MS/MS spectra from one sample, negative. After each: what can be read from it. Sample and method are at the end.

dict(spectrum="F1", parent_mz=331.1761, precursor_charge="1-", mz=[59.014, 271.120, 87.009, 331.175, 202.981, 292.180], intensity=[100, 20, 14, 8, 7, 7], label=["C2H3O2-", "", "C3H3O3-", "precursor", "", ""])
Ion formula C16H27O7-; adduct and structure open. Observed at 914 s. CE 30.

dict(spectrum="F2", parent_mz=359.1708, precursor_charge="1-", mz=[59.014, 87.009, 97.066, 111.081, 65.015, 189.124, 111.046, 165.854], intensity=[100, 16, 12, 12, 11, 11, 10, 9], label=["C2H3O2-", "C3H3O3-", "C6H9O-", "C7H11O-", "", "", "", ""])
Ion formula C17H27O8-; adduct and structure open. Observed at 913 s. CE 30.

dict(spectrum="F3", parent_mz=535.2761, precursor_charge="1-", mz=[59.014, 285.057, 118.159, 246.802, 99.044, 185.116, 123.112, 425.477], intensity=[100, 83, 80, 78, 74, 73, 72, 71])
No annotation. Observed at 912 s. CE 30.

dict(spectrum="F4", parent_mz=301.1656, precursor_charge="1-", mz=[59.014, 301.167, 87.009, 121.029, 241.109, 55.054], intensity=[100, 51, 38, 23, 22, 21], label=["C2H3O2-", "precursor", "C3H3O3-", "C7H5O2- loss of C8H20O4", "C12H17O5- loss of C3H8O", ""])
Ion formula C15H25O6-; adduct and structure open. Observed at 912 s. CE 30.

dict(spectrum="F5", parent_mz=345.1551, precursor_charge="1-", mz=[59.014, 87.009, 345.154, 113.061, 157.961, 50.969], intensity=[100, 26, 25, 13, 12, 11], label=["C2H3O2-", "C3H3O3-", "precursor", "C6H9O2-", "", ""])
Ion formula C16H25O8-; adduct and structure open. Observed at 913 s. CE 30.

dict(spectrum="F6", parent_mz=730.5387, precursor_charge="1-", mz=[295.264, 255.233, 281.249, 730.537, 267.234, 253.218, 269.250, 283.261, 282.254, 296.268, 297.280, 140.012], intensity=[100, 60, 25, 19, 15, 8, 8, 7, 7, 6, 5, 5], label=["C19H35O2-", "C16H31O2-", "C18H33O2-", "precursor", "C17H31O2-", "C16H29O2-", "C17H33O2-", "", "", "", "C19H37O2-", "C2H7NO4P-"])
phosphatidylethanolamine; PE 16:0_19:1; C40H78NO8P; [M-H]-. Observed at 911 s. CE 30.

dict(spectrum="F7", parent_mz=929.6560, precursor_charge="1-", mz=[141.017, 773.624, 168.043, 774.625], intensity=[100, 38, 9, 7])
Unknown. Observed at 913 s. CE 30.

dict(spectrum="F8", parent_mz=257.1393, precursor_charge="1-", mz=[257.140, 87.009, 57.035, 153.093, 143.072, 106.131, 155.072, 97.066], intensity=[100, 63, 34, 31, 30, 29, 28, 27], label=["precursor", "C3H3O3- loss of C10H18O2", "C3H5O-", "C9H13O2- loss of C4H8O3", "C7H11O3- loss of C6H10O2", "", "C8H11O3- loss of C5H10O2", "C6H9O- loss of C7H12O4"])
Ion formula C13H21O5-; adduct and structure open. Observed at 911 s. CE 30.

dict(spectrum="F9", parent_mz=315.1447, precursor_charge="1-", mz=[59.014, 315.144, 87.009, 99.045], intensity=[100, 29, 27, 12], label=["C2H3O2-", "precursor", "C3H3O3-", "C5H7O2-"])
Ion formula C15H23O7-; adduct and structure open. Observed at 914 s. CE 30.

dict(spectrum="F10", parent_mz=872.6372, precursor_charge="1-", mz=[295.264, 798.603, 281.249, 799.615, 168.045, 296.269, 309.280, 295.306, 495.240, 215.094, 867.006], intensity=[100, 24, 8, 8, 6, 6, 5, 5, 5, 4, 4], label=["C19H35O2-", "C45H85NO8P- loss of C3H6O2", "C18H33O2-", "", "C11H6NO-", "", "C20H37O2-", "", "", "", ""])
Head-group and chain ions give phosphatidylcholine: PC 19:1_19:1, C46H88NO8P, [M+CH3COO]-. Observed at 911 s. CE 30.

dict(spectrum="F11", parent_mz=273.0979, precursor_charge="1-", mz=[213.076, 59.014, 273.099, 87.009, 143.073], intensity=[100, 88, 54, 35, 19], label=["C10H13O5- loss of C2H4O2", "C2H3O2-", "precursor", "C3H3O3- loss of C9H14O4", ""])
Ion formula C12H17O7-; adduct and structure open. Observed at 911 s. CE 30.

dict(spectrum="F12", parent_mz=718.5385, precursor_charge="1-", mz=[269.248, 718.541, 270.254, 361.135, 466.293], intensity=[100, 8, 6, 5, 4], label=["C17H33O2-", "precursor", "", "", "C22H45NO7P-"])
C39H77NO8P-; most likely C39H78NO8P as [M-H]-. No structure assigned. Observed at 914 s. CE 30.

dict(spectrum="F13", parent_mz=343.1758, precursor_charge="1-", mz=[59.014, 269.216, 113.061, 139.076, 287.952, 87.009], intensity=[100, 34, 32, 32, 30, 28], label=["C2H3O2-", "", "C6H9O2-", "C8H11O2-", "", "C3H3O3-"])
Ion formula C17H27O7-; adduct and structure open. Observed at 913 s. CE 30.

dict(spectrum="F14", parent_mz=259.1185, precursor_charge="1-", mz=[87.009, 259.119, 59.014, 143.071, 99.045, 97.066, 57.035, 246.840], intensity=[100, 90, 61, 30, 27, 21, 17, 13], label=["C3H3O3- loss of C9H16O3", "precursor", "C2H3O2-", "C7H11O3- loss of C5H8O3", "C5H7O2- loss of C7H12O4", "C6H9O- loss of C6H10O5", "C3H5O-", ""])
Ion formula C12H19O6-; adduct and structure open. Observed at 913 s. CE 30.

dict(spectrum="F15", parent_mz=357.1914, precursor_charge="1-", mz=[59.014, 87.009, 143.072, 165.960, 229.258, 137.867], intensity=[100, 61, 58, 36, 33, 30], label=["C2H3O2-", "C3H3O3-", "C7H11O3-", "", "", ""])
Ion formula C18H29O7-; adduct and structure open. Observed at 913 s. CE 30.

dict(spectrum="F16", parent_mz=784.5852, precursor_charge="1-", mz=[281.249, 295.265, 241.218, 784.592, 702.542, 289.315, 537.320, 413.101, 287.106], intensity=[100, 40, 24, 17, 10, 10, 9, 8, 7], label=["C18H33O2-", "C19H35O2-", "C15H29O2-", "precursor", "C39H77NO7P- loss of C5H6O", "", "", "", ""])
C44H83NO8P-; most likely C44H84NO8P as [M-H]-. No structure assigned. Observed at 912 s. CE 30.

dict(spectrum="F17", parent_mz=283.1550, precursor_charge="1-", mz=[83.050, 283.157, 99.045, 271.308], intensity=[100, 74, 70, 53], label=["C5H7O-", "precursor", "C5H7O2- loss of C10H16O3", ""])
Ion formula C15H23O5-; adduct and structure open. Observed at 914 s. CE 30.

dict(spectrum="F18", parent_mz=319.1760, precursor_charge="1-", mz=[59.014, 87.009, 296.760, 185.870], intensity=[100, 32, 22, 22], label=["C2H3O2-", "C3H3O3-", "", ""])
Ion formula C15H27O7-; adduct and structure open. Observed at 912 s. CE 30.

dict(spectrum="F19", parent_mz=331.1397, precursor_charge="1-", mz=[59.014, 271.118, 87.009, 331.137, 113.061, 200.198, 84.021], intensity=[100, 14, 13, 11, 8, 7, 6], label=["C2H3O2-", "C13H19O6- loss of C2H4O2", "C3H3O3-", "precursor", "C6H9O2-", "", ""])
Ion formula C15H23O8-; adduct and structure open. Observed at 913 s. CE 30.

dict(spectrum="F20", parent_mz=259.1549, precursor_charge="1-", mz=[87.009, 59.014, 259.156, 99.045, 143.072, 73.029, 57.035, 53.007, 113.061, 111.082, 129.927, 98.961], intensity=[100, 48, 34, 19, 18, 17, 17, 16, 15, 13, 13, 13], label=["C3H3O3- loss of C10H20O2", "C2H3O2-", "precursor", "C5H7O2- loss of C8H16O3", "C7H11O3- loss of C6H12O2", "C3H5O2- loss of C10H18O3", "C3H5O-", "", "C6H9O2- loss of C7H14O3", "C7H11O- loss of C6H12O4", "", ""])
Ion formula C13H23O5-; adduct and structure open. Observed at 912 s. CE 30.

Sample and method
Organism or sample type: Caenorhabditis elegans
Instrument: Thermo Orbitrap ID-X Tribrid
Medium: NGM plates with OP50, 51 mM NaCl
Genotype: osm-8(dr170) mutant
Material: whole worms (day 1 adults)
Time: day 1 adult
Method: negative mode lipidomics, C18
Sample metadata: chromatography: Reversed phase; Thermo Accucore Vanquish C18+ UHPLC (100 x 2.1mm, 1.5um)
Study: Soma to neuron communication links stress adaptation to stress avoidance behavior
